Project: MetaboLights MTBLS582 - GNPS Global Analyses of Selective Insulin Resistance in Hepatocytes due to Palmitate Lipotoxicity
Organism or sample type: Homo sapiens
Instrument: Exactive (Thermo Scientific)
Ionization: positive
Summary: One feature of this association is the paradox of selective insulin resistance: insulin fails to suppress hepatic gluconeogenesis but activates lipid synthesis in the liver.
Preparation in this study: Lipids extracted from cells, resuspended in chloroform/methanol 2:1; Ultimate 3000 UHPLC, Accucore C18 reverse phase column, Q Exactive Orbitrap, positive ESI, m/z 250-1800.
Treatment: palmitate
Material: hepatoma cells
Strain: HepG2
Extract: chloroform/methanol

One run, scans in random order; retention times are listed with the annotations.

MsmsSpectrum(title=1, selected_ion_mz=848.7698, precursor_charge="1+", ions=[(81.0706,39,"C6H9+"),(83.0862,34,"C6H11+"),(95.0861,46,"C7H11+"),(97.1016,22,"C7H13+"),(109.1015,29,"C8H13+"),(121.1013,20,"C9H13+"),(135.1168,22,"C10H15+"),(549.4877,95),(575.5030,73),(577.5190,100)])
Annotation: [M+NH4]+ of TG 50:2, C53H98O6 (rule-based lipid annotation). tR 1892 s.

MsmsSpectrum(title=2, selected_ion_mz=904.8315, precursor_charge="1+", ions=[(81.0704,2),(83.0862,18,"C6H11+"),(95.0862,5,"C7H11+"),(100.1126,100),(109.1013,2),(308.2938,7),(309.2964,2),(310.3105,4),(325.3221,4),(648.4999,6)])
Annotation: The ion is C57H110NO6+. Confidence 0.93. tR 1911 s.

MsmsSpectrum(title=3, selected_ion_mz=950.8168, precursor_charge="1+", ions=[(81.0706,82,"C6H9+"),(83.0862,56,"C6H11+"),(93.0705,56,"C7H9+"),(95.0861,100,"C7H11+"),(109.1014,44,"C8H13+"),(121.1014,69,"C9H13+"),(131.0857,42,"C10H11+"),(135.1169,47,"C10H15+"),(603.5336,56),(651.5338,75)])
Annotation: [M+NH4]+ of TG 58:7, C61H104O6 (rule-based lipid annotation). tR 1868 s.

MsmsSpectrum(title=4, selected_ion_mz=714.6172, precursor_charge="1+", ions=[(81.0706,13,"C6H9+"),(95.0862,19,"C7H11+"),(105.0703,18,"C8H9+"),(109.1016,22,"C8H13+"),(135.1171,23,"C10H15+"),(147.1169,37,"C11H15+"),(149.1326,15,"C11H17+"),(161.1324,32,"C12H17+"),(175.1483,19,"C13H19+"),(369.3516,100)])
Annotation: [M+NH4]+ of CE 22:6, C49H76O2 (rule-based lipid annotation). tR 1851 s.

MsmsSpectrum(title=5, selected_ion_mz=815.7098, precursor_charge="1+", ions=[(81.0706,5,"C6H9+"),(95.0860,6,"C7H11+"),(109.1017,5,"C8H13+"),(537.4857,13),(545.4573,5,"C33H62NaO4+"),(551.5054,7,"C35H67O4+"),(559.4702,14,"C34H64NaO4+"),(565.5197,4),(573.4837,7),(815.7094,100,"C50H96NaO6+ (precursor)")])
Annotation: Tentative composition C50H96NaO6+. tR 1917 s.

MsmsSpectrum(title=6, selected_ion_mz=914.8171, precursor_charge="1+", ions=[(81.0705,86),(83.0862,54),(95.0861,100,"C7H11+"),(109.1016,54,"C8H13+"),(121.1010,65,"C9H13+"),(577.5174,55),(615.5331,98),(629.5538,55,"C41H73O4+"),(630.5601,81),(641.5468,54)])
Annotation: Level 3: C58H104O6 | [M+NH4]+ | TG 55:4 or isomer. tR 1933 s.

MsmsSpectrum(title=7, selected_ion_mz=932.8643, precursor_charge="1+", ions=[(83.0862,16,"C6H11+"),(100.1126,100),(676.5410,1)])
Annotation: The ion is C59H114NO6+. Confidence 0.95. tR 1952 s.

MsmsSpectrum(title=8, selected_ion_mz=976.8318, precursor_charge="1+", ions=[(81.0706,94,"C6H9+"),(83.0863,61,"C6H11+"),(93.0705,62,"C7H9+"),(95.0861,100,"C7H11+"),(121.1013,57,"C9H13+"),(339.2914,59,"C21H39O3+"),(603.5353,85,"C39H71O4+"),(677.5539,57,"C45H73O4+"),(848.7695,80,"C60H98NO+ (loss of C3H12O5)"),(849.7725,52,"C57H101O4+ (loss of C6H9NO2)")])
Annotation: The ion is C63H110NO6+. Likely class: Glycerolipids. Confidence 0.99. tR 1882 s.

MsmsSpectrum(title=9, selected_ion_mz=782.7232, precursor_charge="1+", ions=[(81.0706,29,"C6H9+"),(85.1019,30,"C6H13+"),(95.0861,45,"C7H11+"),(97.1018,18,"C7H13+"),(109.1016,33,"C8H13+"),(123.1171,18,"C9H15+"),(509.4565,100),(523.4724,58),(537.4882,56,"C34H65O4+"),(551.5031,26)])
Annotation: triacylglycerol; TG 45:0; C48H92O6; [M+NH4]+. tR 1868 s.

MsmsSpectrum(title=10, selected_ion_mz=888.8017, precursor_charge="1+", ions=[(81.0706,79,"C6H9+"),(83.0863,39,"C6H11+"),(95.0861,86,"C7H11+"),(97.1017,42,"C7H13+"),(109.1016,54,"C8H13+"),(121.1015,35,"C9H13+"),(123.1169,31,"C9H15+"),(577.5187,100),(589.5189,84),(615.5350,53)])
Annotation: [M+NH4]+ of TG 53:3, C56H102O6 (rule-based lipid annotation). Only the total of carbons and double bonds is known. tR 1932 s.

MsmsSpectrum(title=11, selected_ion_mz=924.8010, precursor_charge="1+", ions=[(81.0706,78,"C6H9+"),(83.0862,50,"C6H11+"),(91.0547,51,"C7H7+"),(93.0704,40,"C7H9+"),(95.0861,100,"C7H11+"),(109.1016,56,"C8H13+"),(119.0858,38,"C9H11+"),(121.1016,41,"C9H13+"),(577.5192,78),(625.5202,58,"C41H69O4+")])
Annotation: [M+NH4]+ of TG 56:6, C59H102O6 (rule-based lipid annotation). tR 1878 s.

MsmsSpectrum(title=12, selected_ion_mz=902.8152, precursor_charge="1+", ions=[(83.0863,12,"C6H11+"),(92.1118,18),(100.1127,100),(178.9902,8),(440.4507,11)])
Annotation: The ion is C57H108NO6+. Confidence 0.92. tR 1843 s.

MsmsSpectrum(title=13, selected_ion_mz=787.6786, precursor_charge="1+", ions=[(95.0862,6,"C7H11+"),(158.9643,6),(226.9517,13),(509.4567,13,"C30H62NaO4+"),(523.4716,7,"C31H64NaO4+"),(531.4392,14,"C32H60NaO4+"),(537.4870,7,"C32H66NaO4+"),(545.4554,8,"C33H62NaO4+"),(559.4703,8,"C34H64NaO4+"),(787.6781,100,"C48H92NaO6+ (precursor)")])
Annotation: Tentative composition C48H92NaO6+. tR 1866 s.

MsmsSpectrum(title=14, selected_ion_mz=926.8169, precursor_charge="1+", ions=[(81.0707,84,"C6H9+"),(85.1019,52,"C6H13+"),(91.0549,42,"C7H7+"),(95.0861,100,"C7H11+"),(109.1016,45,"C8H13+"),(131.0858,43,"C10H11+"),(551.5036,61),(579.5385,41,"C37H71O4+"),(605.5528,50,"C39H73O4+"),(653.5507,72)])
Annotation: The ion is C59H108NO6+. Confidence 0.99. tR 1950 s.

MsmsSpectrum(title=15, selected_ion_mz=886.7850, precursor_charge="1+", ions=[(80.9486,68),(81.0705,71,"C6H9+"),(83.0863,40,"C6H11+"),(95.0861,100,"C7H11+"),(109.1016,39,"C8H13+"),(121.1013,50,"C9H13+"),(135.1168,41,"C10H15+"),(313.2743,39,"C19H37O3+"),(577.5171,94),(828.7179,69)])
Annotation: C56H104NO6+; most likely C56H100O6 as [M+NH4]+. No structure assigned. Likely class: Glycerolipids. Confidence 0.93. tR 1895 s.

MsmsSpectrum(title=16, selected_ion_mz=983.8036, precursor_charge="1+", ions=[(105.0703,15,"C8H9+"),(117.0702,9,"C9H9+"),(131.0856,12,"C10H11+"),(145.1010,5,"C11H13+"),(355.2994,11,"C23H40NaO+"),(367.2989,5,"C24H40NaO+"),(384.3258,100),(401.3525,52),(665.5974,15),(983.8032,16,"C63H108NaO6+ (precursor)")])
Annotation: Tentative composition C63H108NaO6+. tR 1925 s.

MsmsSpectrum(title=17, selected_ion_mz=831.7429, precursor_charge="1+", ions=[(81.0707,75,"C6H9+"),(83.0863,65,"C6H11+"),(95.0861,100,"C7H11+"),(97.1018,47,"C7H13+"),(109.1016,58,"C8H13+"),(121.1015,40,"C9H13+"),(123.1169,32,"C9H15+"),(549.4886,56,"C35H65O4+"),(575.5038,55),(577.5181,47)])
Annotation: Tentative composition C53H99O6+. tR 1881 s.

MsmsSpectrum(title=18, selected_ion_mz=862.7851, precursor_charge="1+", ions=[(81.0706,51,"C6H9+"),(83.0863,40,"C6H11+"),(95.0861,71,"C7H11+"),(97.1018,28,"C7H13+"),(109.1016,32,"C8H13+"),(549.4872,31),(563.5027,100),(577.5191,56),(589.5189,45),(591.5330,33)])
Annotation: Level 3: TG 51:2 | C54H100O6 | [M+NH4]+. tR 1908 s.

MsmsSpectrum(title=19, selected_ion_mz=640.6024, precursor_charge="1+", ions=[(81.0707,13,"C6H9+"),(83.0863,13,"C6H11+"),(95.0861,16,"C7H11+"),(109.1016,18,"C8H13+"),(135.1170,23,"C10H15+"),(147.1168,32,"C11H15+"),(149.1323,13,"C11H17+"),(161.1323,30,"C12H17+"),(175.1481,16,"C13H19+"),(369.3515,100)])
Annotation: Level 3: CE 16:1 | C43H74O2 | [M+NH4]+. tR 1919 s.

MsmsSpectrum(title=20, selected_ion_mz=834.7545, precursor_charge="1+", ions=[(81.0706,51,"C6H9+"),(83.0862,40,"C6H11+"),(95.0861,66,"C7H11+"),(97.1018,30,"C7H13+"),(109.1016,33,"C8H13+"),(121.1014,33,"C9H13+"),(535.4715,33),(549.4873,89),(561.4872,60),(563.5031,100)])
Annotation: triacylglycerol; TG 49:2; C52H96O6; [M+NH4]+. tR 1854 s.

MsmsSpectrum(title=21, selected_ion_mz=926.8159, precursor_charge="1+", ions=[(81.0706,84,"C6H9+"),(83.0861,42,"C6H11+"),(93.0705,51,"C7H9+"),(95.0861,100,"C7H11+"),(109.1016,56,"C8H13+"),(121.1011,50,"C9H13+"),(577.5197,41,"C37H69O4+"),(603.5347,49),(627.5337,72),(653.5486,51)])
Annotation: Level 3: TG 56:5 | C59H104O6 | [M+NH4]+. tR 1913 s.

MsmsSpectrum(title=22, selected_ion_mz=521.4565, precursor_charge="1+", ions=[(81.0706,73,"C6H9+"),(83.0862,57,"C6H11+"),(85.1020,38,"C6H13+"),(95.0861,100,"C7H11+"),(97.1018,37,"C7H13+"),(109.1016,67,"C8H13+"),(121.1014,48,"C9H13+"),(123.1171,31,"C9H15+"),(135.1170,34,"C10H15+"),(521.4568,86,"C33H61O4+ (precursor)")])
Annotation: The ion is C33H61O4+. Likely class: Glycerolipids. Confidence 1.00. tR 1836 s.

MsmsSpectrum(title=23, selected_ion_mz=796.7368, precursor_charge="1+", ions=[(81.0707,21,"C6H9+"),(83.0863,13,"C6H11+"),(85.1019,20,"C6H13+"),(95.0861,36,"C7H11+"),(97.1016,15,"C7H13+"),(109.1017,23,"C8H13+"),(123.1169,14,"C9H15+"),(523.4724,100),(537.4877,23),(551.5039,47,"C35H67O4+")])
Annotation: [M+NH4]+ of TG 46:0, C49H94O6 (rule-based lipid annotation). tR 1884 s.

MsmsSpectrum(title=24, selected_ion_mz=523.4724, precursor_charge="1+", ions=[(81.0706,61,"C6H9+"),(83.0862,35,"C6H11+"),(85.1019,77,"C6H13+"),(95.0861,93,"C7H11+"),(97.1018,25,"C7H13+"),(109.1016,52,"C8H13+"),(111.1171,14,"C8H15+"),(123.1171,23,"C9H15+"),(211.2057,25,"C14H27O+"),(523.4730,100,"C33H63O4+ (precursor)")])
Annotation: Tentative composition C33H63O4+. Confidence 0.66. tR 1903 s.

MsmsSpectrum(title=25, selected_ion_mz=859.7745, precursor_charge="1+", ions=[(81.0706,76,"C6H9+"),(83.0863,59,"C6H11+"),(85.1020,31,"C6H13+"),(95.0861,89,"C7H11+"),(97.1018,45,"C7H13+"),(109.1016,56,"C8H13+"),(121.1015,30,"C9H13+"),(123.1172,34,"C9H15+"),(577.5195,100,"C37H69O4+"),(603.5328,75)])
Annotation: C55H103O6+; most likely C55H102O6 as [M+H]+. No structure assigned. Likely class: Glycerolipids. Confidence 0.98. tR 1940 s.

MsmsSpectrum(title=26, selected_ion_mz=978.8480, precursor_charge="1+", ions=[(81.0706,71,"C6H9+"),(83.0861,46,"C6H11+"),(95.0861,100,"C7H11+"),(97.1019,38,"C7H13+"),(109.1015,55,"C8H13+"),(121.1017,37,"C9H13+"),(133.1013,36,"C10H13+"),(577.5190,45),(605.5490,56),(679.5673,44,"C45H75O4+")])
Annotation: Tentative composition C63H112NO6+. tR 1946 s.

MsmsSpectrum(title=27, selected_ion_mz=886.7848, precursor_charge="1+", ions=[(81.0706,100,"C6H9+"),(83.0863,45,"C6H11+"),(95.0861,87,"C7H11+"),(97.1019,45,"C7H13+"),(109.1015,61,"C8H13+"),(121.1013,58,"C9H13+"),(575.5056,50,"C37H67O4+"),(587.5045,49,"C38H67O4+"),(589.5209,55,"C38H69O4+"),(601.5187,45)])
Annotation: Lipid: TG 53:4 (C56H100O6, [M+NH4]+). tR 1874 s.

MsmsSpectrum(title=28, selected_ion_mz=865.7958, precursor_charge="1+", ions=[(81.0706,63,"C6H9+"),(83.0862,65,"C6H11+"),(95.0861,100,"C7H11+"),(97.1018,47,"C7H13+"),(565.5109,78),(566.5115,69),(579.5264,72),(580.5269,56),(591.5255,58,"C37H69NO4+•"),(592.5327,67,"C37H70NO4+")])
Annotation: The ion is C53H105N2O6+. Another ion of the same compound would help confirm this. Confidence 0.97. tR 1922 s.

MsmsSpectrum(title=29, selected_ion_mz=822.7549, precursor_charge="1+", ions=[(81.0705,28,"C6H9+"),(83.0862,22,"C6H11+"),(85.1018,21,"C6H13+"),(95.0860,35,"C7H11+"),(109.1015,22,"C8H13+"),(121.1015,19,"C9H13+"),(239.2371,17,"C16H31O+"),(313.2735,25),(549.4877,100),(551.5032,71)])
Annotation: Lipid: TG 48:1 (C51H96O6, [M+NH4]+). tR 1924 s.

MsmsSpectrum(title=30, selected_ion_mz=801.6948, precursor_charge="1+", ions=[(81.0705,5,"C6H9+"),(85.1017,5,"C6H13+"),(95.0861,8,"C7H11+"),(109.1015,6,"C8H13+"),(239.2370,3,"C16H31O+"),(523.4719,25,"C31H64NaO4+"),(545.4534,24),(551.5028,14,"C33H68NaO4+"),(573.4848,13),(801.6934,100,"C49H94NaO6+ (precursor)")])
Annotation: Tentative composition C49H94NaO6+. tR 1897 s.

MsmsSpectrum(title=31, selected_ion_mz=836.7678, precursor_charge="1+", ions=[(81.0706,51,"C6H9+"),(83.0862,41,"C6H11+"),(95.0861,79,"C7H11+"),(97.1018,42,"C7H13+"),(109.1015,49,"C8H13+"),(537.4880,66),(549.4876,80),(563.5032,100),(565.5186,75),(577.5180,47)])
Annotation: Lipid: TG 49:1 (C52H98O6, [M+NH4]+). tR 1899 s.

MsmsSpectrum(title=32, selected_ion_mz=952.8320, precursor_charge="1+", ions=[(81.0706,67,"C6H9+"),(83.0863,43,"C6H11+"),(93.0704,36,"C7H9+"),(95.0861,88,"C7H11+"),(109.1016,49,"C8H13+"),(121.1013,34,"C9H13+"),(131.0858,32,"C10H11+"),(577.5196,100,"C37H69O4+"),(653.5497,55),(679.5662,47)])
Annotation: triacylglycerol; TG 58:6; C61H106O6; [M+NH4]+. tR 1921 s.

MsmsSpectrum(title=33, selected_ion_mz=563.5038, precursor_charge="1+", ions=[(81.0706,80,"C6H9+"),(83.0863,63,"C6H11+"),(85.1017,31,"C6H13+"),(95.0861,100,"C7H11+"),(97.1018,41,"C7H13+"),(109.1016,60,"C8H13+"),(121.1012,27,"C9H13+"),(135.1168,27,"C10H15+"),(308.2959,24),(563.5041,88,"C36H67O4+ (precursor)")])
Annotation: C36H67O4+; most likely C36H68O5 as [M+H-H2O]+. No structure assigned. Confidence 0.92. tR 1927 s.
